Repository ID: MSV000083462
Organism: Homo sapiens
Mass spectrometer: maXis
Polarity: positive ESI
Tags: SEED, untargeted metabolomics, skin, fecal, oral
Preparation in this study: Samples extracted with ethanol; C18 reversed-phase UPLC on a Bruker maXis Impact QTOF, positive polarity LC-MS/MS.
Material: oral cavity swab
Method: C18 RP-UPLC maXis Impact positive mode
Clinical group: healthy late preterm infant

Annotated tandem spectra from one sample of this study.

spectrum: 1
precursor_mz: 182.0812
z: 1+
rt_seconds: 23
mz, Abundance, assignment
91.056, 100, C7H7+ benzyl/tropylium
119.049, 68, C8H7O+ (loss of CH5NO2)
136.075, 50, C8H10NO+ tyrosine immonium
95.050, 46, C6H7O+ (loss of C3H5NO2)
123.045, 36, C7H7O2+ (loss of C2H5NO)
105.044, 14, 
150.054, 12, 
121.078, 11, 
107.050, 11, C7H7O+ hydroxybenzyl
137.060, 10, 
97.970, 9, 
109.064, 8, C7H9O+ (loss of C2H3NO2)
137.079, 8, 
132.046, 6, 
94.066, 6, C6H8N+ (loss of C3H4O3)
96.055, 6, 
77.040, 5, C6H5+ phenyl
147.046, 5, C9H7O2+ (loss of H2O + NH3)
ID: Neutral formula C9H11NO3 ([M+H]+); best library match Tyrosine, SMILES NC(Cc1ccc(O)cc1)C(=O)O. Belongs to Carboxylic acids and derivatives.

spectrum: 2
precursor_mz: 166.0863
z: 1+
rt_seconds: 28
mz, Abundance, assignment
120.081, 100, C8H10N+ phenylalanine immonium
103.055, 75, C8H7+ (loss of CH5NO2)
105.045, 11, 
121.085, 9, 
91.055, 8, C7H7+ benzyl/tropylium
93.071, 8, C7H9+ (loss of C2H3NO2)
104.058, 6, 
95.050, 6, C6H7O+ (loss of C3H5NO)
79.056, 5, C6H7+ (loss of C3H5NO2)
77.041, 4, 
107.050, 3, 
119.074, 2, 
118.066, 2, C8H8N+ (loss of CH4O2)
102.049, 1, 
94.072, 1, 
ID: Level 2: Phenylalanine | C9H11NO2 | [M+H]+ | NC(Cc1ccccc1)C(=O)O. Compound class: Organic acids and derivatives > Carboxylic acids and derivatives.

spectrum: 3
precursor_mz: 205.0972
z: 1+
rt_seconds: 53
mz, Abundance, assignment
118.066, 100, C8H8N+ (loss of C3H5NO2)
146.061, 88, C9H8NO+ (loss of C2H5NO)
144.081, 46, C10H10N+ (loss of CH3NO2)
143.073, 40, 
132.081, 31, C9H10N+ (loss of C2H3NO2)
142.065, 24, C10H8N+ (loss of CH5NO2)
130.065, 20, C9H8N+ indolylmethyl (quinolinium)
115.055, 20, C9H7+ (loss of C2H6N2O2)
170.060, 17, C11H8NO+ (loss of H2O + NH3)
159.092, 15, C10H11N2+ tryptophan immonium
188.071, 13, C11H10NO2+ (loss of NH3)
117.060, 12, 
147.063, 9, 
91.055, 8, C7H7+ (loss of C4H6N2O2)
119.068, 6, 
155.060, 4, 
160.076, 4, 
116.058, 4, 
ID: Neutral formula C11H12N2O2 ([M+H]+); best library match Tryptophan, SMILES NC(Cc1c[nH]c2ccccc12)C(=O)O. Compound class: Organoheterocyclic compounds > Indoles and derivatives.

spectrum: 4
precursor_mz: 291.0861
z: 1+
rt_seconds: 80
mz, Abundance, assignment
139.039, 100, C7H7O3+ (loss of C8H8O3)
123.045, 76, C7H7O2+ (loss of C8H8O4)
147.044, 36, C9H7O2+ (loss of C6H8O4)
161.059, 19, C10H9O2+ (loss of C5H6O4)
207.065, 14, C11H11O4+ (loss of C4H4O2)
140.042, 9, 
189.056, 9, C11H9O3+ (loss of C4H6O3)
119.051, 8, C8H7O+ (loss of C7H8O5)
84.962, 7, 
215.021, 7, 
259.116, 6, 
165.054, 5, C9H9O3+ (loss of C6H6O3)
143.050, 5, C10H7O+ (loss of C5H8O5)
197.013, 5, 
105.044, 4, 
151.039, 4, C8H7O3+ (loss of C7H8O3)
179.073, 4, C10H11O3+ (loss of C5H4O3)
124.050, 4, 
ID: epicatechin, C15H14O6, [M+H]+, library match (level 2). SMILES Oc1cc(O)c2c(c1)OC(c1ccc(O)c(O)c1)C(O)C2 Alternative with the same formula: 3`,4,4`,5,7-Pentahydroxyflavan (Oc1cc(O)c2c(c1)OC(c1ccc(O)c(O)c1)CC2O). (Flavonoids)

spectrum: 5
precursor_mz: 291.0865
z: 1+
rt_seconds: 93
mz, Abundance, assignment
139.039, 100, C7H7O3+ (loss of C8H8O3)
123.044, 67, C7H7O2+ (loss of C8H8O4)
147.045, 28, C9H7O2+ (loss of C6H8O4)
161.060, 20, C10H9O2+ (loss of C5H6O4)
207.065, 16, C11H11O4+ (loss of C4H4O2)
165.056, 9, C9H9O3+ (loss of C6H6O3)
179.072, 8, C10H11O3+ (loss of C5H4O3)
119.050, 7, C8H7O+ (loss of C7H8O5)
143.051, 5, C10H7O+ (loss of C5H8O5)
124.047, 5, 
140.041, 5, 
189.054, 4, C11H9O3+ (loss of C4H6O3)
163.040, 4, C9H7O3+ (loss of C6H8O3)
153.056, 4, C8H9O3+ (loss of C7H6O3)
177.054, 4, C10H9O3+ (loss of C5H6O3)
137.024, 3, C7H5O3+ (loss of C8H10O3)
105.033, 3, 
259.114, 3, 
ID: epicatechin, C15H14O6, [M+H]+, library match (level 2). SMILES Oc1cc(O)c2c(c1)OC(c1ccc(O)c(O)c1)C(O)C2 Ambiguous: 3`,4,4`,5,7-Pentahydroxyflavan (Oc1cc(O)c2c(c1)OC(c1ccc(O)c(O)c1)CC2O) fits too. Class: Flavonoids.

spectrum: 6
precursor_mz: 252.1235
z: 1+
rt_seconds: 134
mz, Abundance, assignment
132.081, 100, C9H10N+ (loss of C4H8O4)
206.119, 27, C12H16NO2+ (loss of CH2O2)
133.086, 14, 
178.087, 14, C10H12NO2+ (loss of C3H6O2)
105.073, 12, 
117.057, 11, 
105.038, 10, 
103.057, 9, C8H7+ (loss of C5H11NO4)
215.026, 7, 
137.063, 5, 
237.159, 5, 
ID: Likely formula C13H17NO4 ([M+H]+, ion C13H18NO4+). Likely class: Carboxylic acids and derivatives.
Candidates for C13H17NO4 [M+H]+, with the chance of each: 2-[(2-ethoxy-2-oxoethyl)amino]-3-phenylpropanoic acid, CCOC(=O)CNC(Cc1ccccc1)C(=O)O: 0.21 | something else: 0.79

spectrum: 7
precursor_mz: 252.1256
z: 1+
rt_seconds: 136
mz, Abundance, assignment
132.082, 100, C9H10N+ (loss of C4H8O4)
206.118, 31, C12H16NO2+ (loss of CH2O2)
105.072, 22, C8H9+ (loss of C5H9NO4)
130.064, 16, 
133.082, 11, 
178.081, 11, 
115.057, 7, C9H7+ (loss of C4H11NO4)
215.024, 6, 
117.059, 5, 
ID: Likely formula C13H17NO4 ([M+H]+, ion C13H18NO4+). Likely class: Carboxylic acids and derivatives.
Candidates for C13H17NO4 [M+H]+, with the chance of each: 2-[(2-ethoxy-2-oxoethyl)amino]-3-phenylpropanoic acid, CCOC(=O)CNC(Cc1ccccc1)C(=O)O: 0.21 | something else: 0.79

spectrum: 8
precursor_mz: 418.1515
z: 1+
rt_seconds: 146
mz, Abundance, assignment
151.040, 100, C8H7O3+
303.086, 93, C16H15O6+ (loss of C5H9NO2)
304.088, 20, 
139.039, 14, C7H7O3+
123.046, 11, C7H7O2+
152.044, 11, 
116.070, 10, C5H10NO2+
207.062, 9, 
233.080, 9, C13H13O4+ (loss of C8H11NO4)
165.058, 8, 
193.051, 8, C10H9O4+
147.045, 8, C9H7O2+
153.053, 8, 
149.062, 8, C9H9O2+
209.075, 7, 
119.051, 5, C8H7O+
181.051, 5, C9H9O4+
70.068, 4, 
ID: Ion formula C21H24NO8+; adduct and structure open. Likely class: Flavonoids.

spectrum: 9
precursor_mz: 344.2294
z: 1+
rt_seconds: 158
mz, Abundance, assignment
163.076, 100, C10H11O2+ (loss of C4H23NO6)
89.061, 90, C4H9O2+
105.035, 90, C7H5O+
133.087, 69, C6H13O3+
177.113, 20, C8H17O4+ (loss of C6H17NO4)
327.205, 13, C14H31O8+ (loss of NH3)
164.080, 12, 
90.063, 7, 
185.081, 7, C9H13O4+ (loss of C5H21NO4)
134.091, 6, 
106.038, 6, 
123.046, 5, C7H7O2+
107.071, 5, C4H11O3+
153.057, 5, C8H9O3+ (loss of C6H25NO5)
283.173, 3, 
151.100, 3, 
87.045, 3, 
261.069, 3, 
ID: C14H30O8, seen as [M+NH4]+; assigned to heptaethylene glycol, OCCOCCOCCOCCOCCOCCOCCO.
Candidates for C14H30O8 [M+NH4]+, with the chance of each: heptaethylene glycol, OCCOCCOCCOCCOCCOCCOCCO: 0.96 | something else: 0.04

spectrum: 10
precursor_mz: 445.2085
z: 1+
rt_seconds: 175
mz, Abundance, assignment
265.144, 100, C15H21O4+ (loss of C6H12O6)
193.087, 41, C11H13O3+
247.134, 29, C15H19O3+ (loss of C6H14O7)
233.078, 23, 
199.112, 17, C14H15O+
159.117, 17, C12H15+
175.077, 15, C11H11O2+
266.149, 14, 
111.045, 13, C6H7O2+
201.126, 13, C14H17O+
187.113, 12, C13H15O+
239.128, 12, 
211.143, 10, 
159.081, 9, C11H11O+
189.093, 8, C12H13O2+
229.121, 7, C15H17O2+
211.113, 7, C15H15O+
123.083, 7, C8H11O+
ID: [M+H]+ of C21H32O10; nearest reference CC(C=CC1(O)C2(C)COC1(C)CC(OC1OC(CO)C(O)C(O)C1O)C2)=CC(=O)O, or a close isomer. Belongs to Prenol lipids.

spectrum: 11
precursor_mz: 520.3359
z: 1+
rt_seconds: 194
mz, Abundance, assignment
133.087, 100, C6H13O3+
89.062, 79, C4H9O2+
177.114, 31, C8H17O4+
337.103, 14, 
503.307, 13, C22H47O12+ (loss of NH3)
265.143, 11, C15H21O4+
103.040, 11, C4H7O3+
293.137, 10, 
265.104, 10, 
134.091, 9, 
279.160, 8, C16H23O4+
307.152, 8, 
295.151, 7, 
251.129, 7, C14H19O4+
261.108, 7, 
123.043, 7, C7H7O2+
291.121, 6, 
283.152, 6, 
ID: C22H46O12, seen as [M+NH4]+; assigned to undecaethylene glycol, OCCOCCOCCOCCOCCOCCOCCOCCOCCOCCOCCO. Likely class: Organooxygen compounds.
Candidates for C22H46O12 [M+NH4]+, with the chance of each: undecaethylene glycol, OCCOCCOCCOCCOCCOCCOCCOCCOCCOCCOCCO: 0.91 | something else: 0.09

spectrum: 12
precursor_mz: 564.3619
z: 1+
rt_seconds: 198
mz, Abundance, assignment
133.087, 100, C6H13O3+
89.062, 54, C4H9O2+
177.113, 45, C8H17O4+
547.336, 22, C24H51O13+ (loss of NH3)
221.140, 9, C10H21O5+
337.107, 9, 
134.091, 7, 
249.113, 6, 
87.046, 5, C4H7O2+
175.098, 5, C8H15O4+
548.340, 5, 
365.139, 5, 
307.153, 4, 
178.117, 4, 
564.362, 4, C24H54NO13+ (precursor)
279.124, 4, 
309.192, 3, C14H29O7+
265.167, 3, C12H25O6+
ID: C24H50O13, [M+NH4]+: dodecaethylene glycol or an isomer (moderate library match). OCCOCCOCCOCCOCCOCCOCCOCCOCCOCCOCCOCCO. (Organic oxygen compounds > Organooxygen compounds)

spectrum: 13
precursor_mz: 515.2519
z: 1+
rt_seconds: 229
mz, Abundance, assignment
133.102, 100, C10H13+
191.144, 99, C13H19O+
137.097, 80, C9H13O+
209.155, 58, C13H21O2+
127.041, 24, 
149.134, 20, C11H17+
165.127, 18, 
305.137, 17, 
135.082, 16, C9H11O+
145.050, 15, C6H9O4+
107.087, 14, C8H11+
192.148, 14, 
134.105, 13, 
103.041, 11, 
151.112, 11, C10H15O+
121.103, 10, C9H13+
173.134, 9, C13H17+
138.101, 9, 
ID: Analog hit: a known compound | CC1=C(C=CC(C)OC2OC(CO)C(O)C(O)C2OC2OCC(O)(CO)C2O)C(C)(C)CC(=O)C1 | [M+H]+ | delta +12.0000 | +C. Likely C25H38O11, observed as [M+H]+. The link is tentative.

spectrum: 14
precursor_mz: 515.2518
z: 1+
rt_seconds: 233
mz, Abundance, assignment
191.144, 100, C13H19O+
133.102, 48, C10H13+
151.113, 45, C10H15O+
137.097, 43, C9H13O+
209.155, 41, C13H21O2+
149.134, 25, C11H17+
127.040, 24, C6H7O3+
135.118, 20, C10H15+
211.170, 20, C13H23O2+
193.159, 18, C13H21O+
192.147, 16, 
145.051, 15, C6H9O4+
173.134, 14, C13H17+
109.103, 13, C8H13+
107.087, 13, C8H11+
305.137, 12, C17H21O5+
135.082, 11, C9H11O+
121.102, 11, C9H13+
ID: Likely formula C25H38O11 ([M+H]+, ion C25H39O11+).
Candidates for C25H38O11 [M+H]+, with the chance of each: CC1=CC(=O)CC(C)(C)C1C=CC(C)OC1OC(CO)C(O)C(OC(=O)CC(C)(O)CC(=O)O)C1O (in silico): 0.11 | CC1=CC(=O)CC(C)(C)C1C=CC(C)OC1OC(COC(=O)CC(C)(O)CC(=O)O)C(O)C(O)C1O (in silico): 0.03 | something else: 0.86

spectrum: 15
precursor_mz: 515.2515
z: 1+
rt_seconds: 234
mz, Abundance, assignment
191.144, 100, C13H19O+
133.102, 69, C10H13+
137.097, 60, C9H13O+
513.277, 42, 
127.040, 25, C6H7O3+
209.155, 25, C13H21O2+
151.113, 23, C10H15O+
149.133, 20, C11H17+
145.051, 16, C6H9O4+
173.133, 15, C13H17+
192.148, 12, 
135.081, 12, C9H11O+
211.171, 11, C13H23O2+
193.159, 11, C13H21O+
135.119, 10, C10H15+
107.086, 10, C8H11+
89.061, 10, C4H9O2+
103.041, 10, C4H7O3+
ID: Likely formula C25H38O11 ([M+H]+, ion C25H39O11+).
Candidates for C25H38O11 [M+H]+, with the chance of each: CC1=CC(=O)CC(C)(C)C1C=CC(C)OC1OC(CO)C(O)C(OC(=O)CC(C)(O)CC(=O)O)C1O (in silico): 0.10 | CC1=CC(=O)CC(C)(C)C1C=CC(C)OC1OC(COC(=O)CC(C)(O)CC(=O)O)C(O)C(O)C1O (in silico): 0.04 | something else: 0.86

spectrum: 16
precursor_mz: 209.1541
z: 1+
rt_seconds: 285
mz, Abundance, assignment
105.035, 100, C7H5O+ (loss of C6H16O)
149.060, 64, 
95.052, 16, 
77.040, 9, C6H5+ (loss of C7H16O2)
150.063, 7, 
169.077, 5, 
106.037, 4, 
79.057, 4, 
123.080, 4, 
133.102, 4, 
121.101, 4, 
109.065, 3, 
131.086, 3, 
84.961, 3, 
105.069, 3, 
ID: Ion formula C13H21O2+; adduct and structure open.

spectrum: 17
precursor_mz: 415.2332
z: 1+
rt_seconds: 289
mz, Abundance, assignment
125.096, 100, C8H13O+
97.102, 68, C7H13+
189.112, 40, C9H17O4+
171.102, 40, C9H15O3+
415.233, 36, C21H35O8+ (precursor)
227.128, 34, C12H19O4+ (loss of C9H16O4)
107.086, 28, C8H11+
149.061, 19, C9H9O2+
261.109, 15, 
83.087, 14, C6H11+
135.082, 13, C9H11O+
153.092, 10, C9H13O2+
105.035, 10, C7H5O+
143.107, 10, C8H15O2+
126.099, 10, 
235.135, 8, C14H19O3+ (loss of C7H16O5)
79.056, 6, C6H7+
228.131, 6, 
ID: Ion formula C21H35O8+; adduct and structure open.

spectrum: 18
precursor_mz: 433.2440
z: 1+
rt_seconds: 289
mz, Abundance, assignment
245.138, 100, C12H21O5+ (loss of C9H16O4)
227.128, 98, C12H19O4+
125.097, 67, C8H13O+
189.112, 55, C9H17O4+
171.102, 35, C9H15O3+
97.103, 29, C7H13+
153.091, 12, C9H13O2+
246.142, 12, 
415.232, 11, C21H35O8+ (loss of H2O)
107.086, 11, C8H11+
228.131, 10, 
397.223, 10, C21H33O7+ (loss of 2 H2O)
126.100, 8, 
143.107, 7, C8H15O2+
135.080, 6, C9H11O+
190.116, 5, 
83.088, 5, 
149.061, 4, 
ID: Best ion formula, uncertain: C21H37O9+.

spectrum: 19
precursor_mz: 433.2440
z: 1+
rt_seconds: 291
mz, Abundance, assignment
245.139, 100, C12H21O5+ (loss of C9H16O4)
227.128, 94, C12H19O4+
125.097, 80, C8H13O+
189.112, 56, C9H17O4+
171.102, 35, C9H15O3+
97.103, 33, C7H13+
415.234, 13, C21H35O8+ (loss of H2O)
107.086, 12, C8H11+
228.131, 11, 
397.223, 11, C21H33O7+ (loss of 2 H2O)
246.142, 11, 
83.087, 10, C6H11+
153.092, 9, C9H13O2+
135.081, 7, C9H11O+
190.115, 7, 
235.130, 6, 
431.238, 5, 
143.106, 5, C8H15O2+
ID: Best ion formula, uncertain: C21H37O9+.

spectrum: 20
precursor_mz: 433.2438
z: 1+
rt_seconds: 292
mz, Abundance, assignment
227.128, 100, C12H19O4+
125.097, 57, C8H13O+
245.139, 55, C12H21O5+ (loss of C9H16O4)
189.112, 40, C9H17O4+
171.102, 27, C9H15O3+
97.102, 20, C7H13+
415.233, 19, C21H35O8+ (loss of H2O)
228.132, 15, 
397.222, 12, C21H33O7+ (loss of 2 H2O)
107.086, 8, C8H11+
153.092, 7, C9H13O2+
246.142, 6, 
83.087, 6, C6H11+
135.081, 5, C9H11O+
190.116, 5, 
126.100, 5, 
143.107, 4, C8H15O2+
416.236, 4, 
ID: Best ion formula, uncertain: C21H37O9+.
